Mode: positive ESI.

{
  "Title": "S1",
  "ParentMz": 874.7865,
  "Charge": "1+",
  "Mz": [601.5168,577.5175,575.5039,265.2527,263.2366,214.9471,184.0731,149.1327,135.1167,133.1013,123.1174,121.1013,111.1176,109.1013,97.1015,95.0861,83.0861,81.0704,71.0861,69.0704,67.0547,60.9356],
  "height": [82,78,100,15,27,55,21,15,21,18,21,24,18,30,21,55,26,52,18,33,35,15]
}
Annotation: [M+NH4]+ of TG 52:3, C55H100O6 (rule-based lipid annotation). RT 8.2 min.
Fragment ions: 67.0547 C5H7+; 69.0704 C5H9+; 71.0861 C5H11+; 81.0704 C6H9+; 83.0861 C6H11+; 95.0861 C7H11+; 97.1015 C7H13+; 109.1013 C8H13+; 111.1176 C8H15+; 121.1013 C9H13+; 123.1174 C9H15+; 133.1013 C10H13+; 135.1167 C10H15+; 149.1327 C11H17+; 263.2366 C18H31O+; 265.2527 C18H33O+; 575.5039 C37H67O4+

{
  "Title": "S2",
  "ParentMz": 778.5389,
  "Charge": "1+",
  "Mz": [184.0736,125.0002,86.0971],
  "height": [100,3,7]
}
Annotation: C44H77NO8P+; most likely C44H76NO8P as [M+H]+. No structure assigned. Likely class: Glycerophospholipids. Confidence 0.97. RT 8.2 min.
Fragment ions: 86.0971 C5H12N+; 184.0736 C5H15NO4P+

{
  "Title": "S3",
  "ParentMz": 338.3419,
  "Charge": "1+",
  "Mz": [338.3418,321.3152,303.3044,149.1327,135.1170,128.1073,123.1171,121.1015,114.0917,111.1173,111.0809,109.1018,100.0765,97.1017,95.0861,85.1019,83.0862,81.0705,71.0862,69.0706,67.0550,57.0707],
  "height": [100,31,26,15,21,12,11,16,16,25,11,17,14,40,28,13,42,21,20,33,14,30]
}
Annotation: FA 22:1 amide, C22H43NO, [M+H]+ (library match). Class: fatty acid amide. RT 8.2 min.
Fragment ions: 57.0707 C4H9+; 67.0550 C5H7+; 69.0706 C5H9+; 71.0862 C5H11+; 81.0705 C6H9+; 83.0862 C6H11+; 85.1019 C6H13+; 95.0861 C7H11+; 97.1017 C7H13+; 100.0765 C5H10NO+; 109.1018 C8H13+; 111.0809 C7H11O+; 111.1173 C8H15+; 114.0917 C6H12NO+; 121.1015 C9H13+; 123.1171 C9H15+; 128.1073 C7H14NO+; 135.1170 C10H15+; 149.1327 C11H17+; 303.3044 C22H39+; 321.3152 C22H41O+; 338.3418 C22H44NO+ precursor

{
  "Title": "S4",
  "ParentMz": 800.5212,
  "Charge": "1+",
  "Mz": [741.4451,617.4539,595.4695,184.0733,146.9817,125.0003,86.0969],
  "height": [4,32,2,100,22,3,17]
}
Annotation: Composition C44H76NNaO8P+; not identified further. Confidence 0.98. RT 8.2 min.
Fragment ions: 86.0969 C5H12N+; 146.9817 C2H5NaO4P+

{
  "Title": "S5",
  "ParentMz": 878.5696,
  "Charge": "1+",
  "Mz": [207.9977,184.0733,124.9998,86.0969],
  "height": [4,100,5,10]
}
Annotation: [M+H]+ of PC 44:12, C52H80NO8P (rule-based lipid annotation). RT 8.2 min.
Fragment ions: 86.0969 C5H12N+; 124.9998 C2H6O4P+; 184.0733 C5H15NO4P+

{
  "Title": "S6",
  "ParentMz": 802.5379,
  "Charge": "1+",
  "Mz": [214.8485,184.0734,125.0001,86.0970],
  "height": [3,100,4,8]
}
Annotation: [M+H]+ of PC 38:8, C46H76NO8P (rule-based lipid annotation). RT 8.2 min.
Fragment ions: 86.0970 C5H12N+; 184.0734 C5H15NO4P+

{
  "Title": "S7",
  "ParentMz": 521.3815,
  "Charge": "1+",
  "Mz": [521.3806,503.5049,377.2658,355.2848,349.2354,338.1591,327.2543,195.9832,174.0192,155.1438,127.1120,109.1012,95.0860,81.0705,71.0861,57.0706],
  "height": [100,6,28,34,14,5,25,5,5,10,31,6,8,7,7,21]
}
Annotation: C29H54NaO6+; most likely C29H54O6 as [M+Na]+. No structure assigned. Likely class: Glycerolipids. Confidence 0.99. RT 8.2 min.
Fragment ions: 57.0706 C4H9+; 71.0861 C5H11+; 81.0705 C6H9+; 95.0860 C7H11+; 109.1012 C8H13+; 127.1120 C8H15O+; 155.1438 C10H19O+; 327.2543 C19H35O4+; 349.2354 C19H34NaO4+; 521.3806 C29H54NaO6+ precursor

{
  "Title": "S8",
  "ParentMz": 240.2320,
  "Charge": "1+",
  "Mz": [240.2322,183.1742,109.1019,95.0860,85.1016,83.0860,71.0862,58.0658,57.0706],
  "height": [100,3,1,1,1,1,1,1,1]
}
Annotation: Composition C15H30NO+; not identified further. Confidence 1.00. RT 8.2 min.
Fragment ions: 57.0706 C4H9+; 58.0658 C3H8N+; 71.0862 C5H11+; 83.0860 C6H11+; 85.1016 C6H13+; 95.0860 C7H11+; 109.1019 C8H13+; 183.1742 C12H23O+; 240.2322 C15H30NO+ precursor

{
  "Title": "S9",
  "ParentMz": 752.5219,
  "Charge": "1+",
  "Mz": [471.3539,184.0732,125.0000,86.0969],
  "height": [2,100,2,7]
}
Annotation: Lipid: PC 34:5 (C42H74NO8P, [M+H]+). RT 8.2 min.
Fragment ions: 86.0969 C5H12N+; 184.0732 C5H15NO4P+

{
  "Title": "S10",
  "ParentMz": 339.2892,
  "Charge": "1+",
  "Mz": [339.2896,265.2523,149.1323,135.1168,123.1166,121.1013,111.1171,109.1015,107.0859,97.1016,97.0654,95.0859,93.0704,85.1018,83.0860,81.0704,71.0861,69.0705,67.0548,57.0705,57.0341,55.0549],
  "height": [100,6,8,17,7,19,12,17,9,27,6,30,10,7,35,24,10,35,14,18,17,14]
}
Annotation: Composition C21H39O3+; not identified further. Likely class: Glycerolipids. Confidence 1.00. RT 8.3 min.
Fragment ions: 55.0549 C4H7+; 57.0341 C3H5O+; 57.0705 C4H9+; 67.0548 C5H7+; 69.0705 C5H9+; 71.0861 C5H11+; 81.0704 C6H9+; 83.0860 C6H11+; 85.1018 C6H13+; 93.0704 C7H9+; 95.0859 C7H11+; 97.0654 C6H9O+; 97.1016 C7H13+; 107.0859 C8H11+; 109.1015 C8H13+; 111.1171 C8H15+; 121.1013 C9H13+; 123.1166 C9H15+; 135.1168 C10H15+; 149.1323 C11H17+; 265.2523 C18H33O+; 339.2896 C21H39O3+ precursor

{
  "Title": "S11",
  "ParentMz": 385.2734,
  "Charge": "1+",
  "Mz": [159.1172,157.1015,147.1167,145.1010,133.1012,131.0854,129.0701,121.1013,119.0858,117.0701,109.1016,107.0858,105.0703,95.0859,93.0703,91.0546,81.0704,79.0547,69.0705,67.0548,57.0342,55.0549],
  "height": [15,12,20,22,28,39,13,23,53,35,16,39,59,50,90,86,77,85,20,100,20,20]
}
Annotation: Composition C25H37O3+; not identified further. Confidence 0.99. RT 8.3 min.
Fragment ions: 55.0549 C4H7+; 57.0342 C3H5O+; 67.0548 C5H7+; 69.0705 C5H9+; 79.0547 C6H7+; 81.0704 C6H9+; 91.0546 C7H7+; 93.0703 C7H9+; 95.0859 C7H11+; 105.0703 C8H9+; 107.0858 C8H11+; 109.1016 C8H13+; 117.0701 C9H9+; 119.0858 C9H11+; 121.1013 C9H13+; 129.0701 C10H9+; 131.0854 C10H11+; 133.1012 C10H13+; 145.1010 C11H13+; 147.1167 C11H15+; 157.1015 C12H13+; 159.1172 C12H15+

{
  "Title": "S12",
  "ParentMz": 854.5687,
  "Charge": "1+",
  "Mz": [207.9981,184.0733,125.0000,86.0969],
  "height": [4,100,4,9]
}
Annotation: Lipid: PC 42:10 (C50H80NO8P, [M+H]+). RT 8.3 min.
Fragment ions: 86.0969 C5H12N+; 184.0733 C5H15NO4P+

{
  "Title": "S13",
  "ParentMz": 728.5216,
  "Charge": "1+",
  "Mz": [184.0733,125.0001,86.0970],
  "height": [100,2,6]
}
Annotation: [M+H]+ of PC 32:3, C40H74NO8P. Confidence 0.97. RT 8.3 min.
Fragment ions: 86.0970 C5H12N+; 184.0733 C5H15NO4P+

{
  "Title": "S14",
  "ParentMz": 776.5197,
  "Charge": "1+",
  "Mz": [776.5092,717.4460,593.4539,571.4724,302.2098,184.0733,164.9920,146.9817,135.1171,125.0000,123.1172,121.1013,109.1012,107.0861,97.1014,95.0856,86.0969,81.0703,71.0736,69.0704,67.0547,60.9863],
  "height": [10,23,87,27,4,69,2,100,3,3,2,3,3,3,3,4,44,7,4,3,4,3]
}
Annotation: C42H76NNaO8P+; most likely C42H76NO8P as [M+Na]+. No structure assigned. Likely class: Glycerophospholipids. Confidence 0.97. RT 8.3 min.
Fragment ions: 67.0547 C5H7+; 81.0703 C6H9+; 86.0969 C5H12N+; 95.0856 C7H11+; 146.9817 C2H5NaO4P+; 717.4460 C39H67NaO8P+

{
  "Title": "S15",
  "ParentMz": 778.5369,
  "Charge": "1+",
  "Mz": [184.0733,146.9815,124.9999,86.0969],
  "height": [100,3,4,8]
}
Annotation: C44H77NO8P+; most likely C44H76NO8P as [M+H]+. No structure assigned. Likely class: Glycerophospholipids. Confidence 0.97. RT 8.4 min.
Fragment ions: 86.0969 C5H12N+; 184.0733 C5H15NO4P+

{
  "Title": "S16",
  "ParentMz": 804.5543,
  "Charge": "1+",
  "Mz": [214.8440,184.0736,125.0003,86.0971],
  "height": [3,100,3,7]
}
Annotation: [M+H]+ of PC 38:7, C46H78NO8P (rule-based lipid annotation). RT 8.4 min.
Fragment ions: 86.0971 C5H12N+; 184.0736 C5H15NO4P+

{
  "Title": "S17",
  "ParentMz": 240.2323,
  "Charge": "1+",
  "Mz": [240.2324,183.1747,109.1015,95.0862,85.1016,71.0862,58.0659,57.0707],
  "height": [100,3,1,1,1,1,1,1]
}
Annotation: Composition C15H30NO+; not identified further. Confidence 1.00. RT 8.4 min.
Fragment ions: 57.0707 C4H9+; 58.0659 C3H8N+; 71.0862 C5H11+; 85.1016 C6H13+; 95.0862 C7H11+; 109.1015 C8H13+; 183.1747 C12H23O+; 240.2324 C15H30NO+ precursor

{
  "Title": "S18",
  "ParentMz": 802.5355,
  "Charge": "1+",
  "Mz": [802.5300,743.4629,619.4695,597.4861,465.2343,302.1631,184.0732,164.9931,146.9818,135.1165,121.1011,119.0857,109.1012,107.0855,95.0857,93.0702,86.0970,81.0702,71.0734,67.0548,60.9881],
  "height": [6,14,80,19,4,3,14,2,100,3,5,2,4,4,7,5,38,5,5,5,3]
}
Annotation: [M+Na]+ of PC 36:5, C44H78NO8P. Confidence 0.93. RT 8.5 min.
Fragment ions: 67.0548 C5H7+; 81.0702 C6H9+; 86.0970 C5H12N+; 93.0702 C7H9+; 95.0857 C7H11+; 109.1012 C8H13+; 121.1011 C9H13+; 146.9818 C2H5NaO4P+; 743.4629 C41H69NaO8P+; 802.5300 C44H78NNaO8P+ precursor

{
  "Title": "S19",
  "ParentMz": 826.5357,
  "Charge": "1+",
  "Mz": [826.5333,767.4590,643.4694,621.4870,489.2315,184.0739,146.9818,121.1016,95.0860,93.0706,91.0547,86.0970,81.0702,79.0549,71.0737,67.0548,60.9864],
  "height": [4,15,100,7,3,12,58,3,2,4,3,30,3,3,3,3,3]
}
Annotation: C46H78NNaO8P+; most likely C46H78NO8P as [M+Na]+. No structure assigned. Likely class: Glycerophospholipids. Confidence 0.95. RT 8.5 min.
Fragment ions: 86.0970 C5H12N+; 146.9818 C2H5NaO4P+; 826.5333 C46H78NNaO8P+ precursor

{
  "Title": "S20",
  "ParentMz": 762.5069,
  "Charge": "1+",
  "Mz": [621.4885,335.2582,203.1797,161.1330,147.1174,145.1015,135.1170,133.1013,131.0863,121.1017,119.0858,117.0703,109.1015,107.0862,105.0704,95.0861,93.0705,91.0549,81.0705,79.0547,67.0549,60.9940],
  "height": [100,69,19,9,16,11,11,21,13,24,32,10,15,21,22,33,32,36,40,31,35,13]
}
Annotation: [M+H]+ of PE 38:7, C43H72NO8P (rule-based lipid annotation). Sum composition; the individual chains are not resolved. RT 8.6 min.
Fragment ions: 67.0549 C5H7+; 79.0547 C6H7+; 81.0705 C6H9+; 91.0549 C7H7+; 93.0705 C7H9+; 95.0861 C7H11+; 105.0704 C8H9+; 107.0862 C8H11+; 109.1015 C8H13+; 117.0703 C9H9+; 119.0858 C9H11+; 121.1017 C9H13+; 131.0863 C10H11+; 133.1013 C10H13+; 135.1170 C10H15+; 145.1015 C11H13+; 147.1174 C11H15+; 161.1330 C12H17+; 203.1797 C15H23+; 335.2582 C21H35O3+

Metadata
Source: Mus musculus
MS platform: Thermo Q Exactive HF-X Orbitrap
Study design: Mice carrying the p53 K316P mutation, which shifts p53 toward the cytoplasm, show higher liver lipid levels. Liver lipidomics compared four wild type and four K316P mutant mice to probe the mechanism.
Extract: water/methanol/MTBE liquid-liquid partition
Genotype: wild type
Strain: C57BL/6J
Method: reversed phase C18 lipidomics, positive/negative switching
Material: liver
Study: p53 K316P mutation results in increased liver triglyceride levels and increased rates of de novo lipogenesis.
